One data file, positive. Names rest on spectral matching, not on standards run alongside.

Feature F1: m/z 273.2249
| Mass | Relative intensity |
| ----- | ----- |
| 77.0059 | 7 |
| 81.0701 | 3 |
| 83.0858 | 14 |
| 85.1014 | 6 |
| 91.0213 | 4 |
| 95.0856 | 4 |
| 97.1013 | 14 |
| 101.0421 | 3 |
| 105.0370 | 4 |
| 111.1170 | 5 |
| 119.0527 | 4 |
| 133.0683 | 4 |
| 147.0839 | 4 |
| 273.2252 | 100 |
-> Ion C16H33OS+, likely [M+H]+ of C16H32OS; structure open. Observed at 10.7 min.
Annotated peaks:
77.0059: C2H5OS+
81.0701: C6H9+
83.0858: C6H11+
85.1014: C6H13+
91.0213: C3H7OS+
95.0856: C7H11+
97.1013: C7H13+
101.0421: C5H9S+
105.0370: C4H9OS+
111.1170: C8H15+
119.0527: C5H11OS+
133.0683: C6H13OS+
147.0839: C7H15OS+
273.2252: C16H33OS+ precursor

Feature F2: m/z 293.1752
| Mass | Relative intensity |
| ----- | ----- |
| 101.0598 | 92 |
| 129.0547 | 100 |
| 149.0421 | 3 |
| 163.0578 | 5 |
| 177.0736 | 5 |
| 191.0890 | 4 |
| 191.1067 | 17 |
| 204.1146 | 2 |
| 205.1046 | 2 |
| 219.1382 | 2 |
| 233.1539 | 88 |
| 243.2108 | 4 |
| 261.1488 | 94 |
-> Ion C17H25O4+, likely [M+H]+ of C17H24O4; structure open. Observed at 10.7 min.
Annotated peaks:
101.0598: C5H9O2+
129.0547: C6H9O3+
191.1067: C12H15O2+
233.1539: C15H21O2+ (loss of C2H4O2)
261.1488: C16H21O3+ (loss of CH4O)
Structure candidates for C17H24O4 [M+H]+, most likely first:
COC(=O)CCCC(=O)c1cc(C(C)C)c(OC)cc1C, p=11%
methyl 5-(4-ethoxy-2,3,6-trimethylphenyl)-5-oxopentanoate, CCOc1cc(C)c(C(=O)CCCC(=O)OC)c(C)c1C, p=6%
something else, p=83%

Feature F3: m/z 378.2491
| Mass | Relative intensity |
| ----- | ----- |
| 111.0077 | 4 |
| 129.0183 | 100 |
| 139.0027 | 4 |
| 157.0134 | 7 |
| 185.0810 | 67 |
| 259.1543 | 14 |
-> [M+NH4]+ of Tributyl citrate (C18H32O7); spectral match. CCCCOC(=O)CC(O)(CC(=O)OCCCC)C(=O)OCCCC. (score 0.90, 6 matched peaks). Observed at 10.6 min.
Annotated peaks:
111.0077: C5H3O3+
129.0183: C5H5O4+
157.0134: C6H5O5+
185.0810: C9H13O4+
259.1543: C13H23O5+

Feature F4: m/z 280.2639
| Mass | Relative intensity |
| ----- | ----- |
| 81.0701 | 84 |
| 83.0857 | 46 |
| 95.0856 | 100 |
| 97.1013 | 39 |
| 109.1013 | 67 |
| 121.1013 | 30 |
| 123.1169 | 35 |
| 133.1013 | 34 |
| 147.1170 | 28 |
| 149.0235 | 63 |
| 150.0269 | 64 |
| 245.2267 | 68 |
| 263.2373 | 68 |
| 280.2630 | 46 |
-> The ion is C18H34NO+. Observed at 10.7 min.
Annotated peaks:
81.0701: C6H9+
83.0857: C6H11+
95.0856: C7H11+
97.1013: C7H13+
109.1013: C8H13+
121.1013: C9H13+
123.1169: C9H15+
133.1013: C10H13+
147.1170: C11H15+
245.2267: C18H29+ (loss of H2O + NH3)
263.2373: C18H31O+ (loss of NH3)
280.2630: C18H34NO+ precursor

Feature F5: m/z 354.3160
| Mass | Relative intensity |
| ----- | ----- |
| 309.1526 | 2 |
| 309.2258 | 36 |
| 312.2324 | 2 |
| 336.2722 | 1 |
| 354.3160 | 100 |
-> Unassigned. Observed at 10.7 min.

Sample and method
Source given for the study: environmental samples
Acquired on: Q Exactive
Study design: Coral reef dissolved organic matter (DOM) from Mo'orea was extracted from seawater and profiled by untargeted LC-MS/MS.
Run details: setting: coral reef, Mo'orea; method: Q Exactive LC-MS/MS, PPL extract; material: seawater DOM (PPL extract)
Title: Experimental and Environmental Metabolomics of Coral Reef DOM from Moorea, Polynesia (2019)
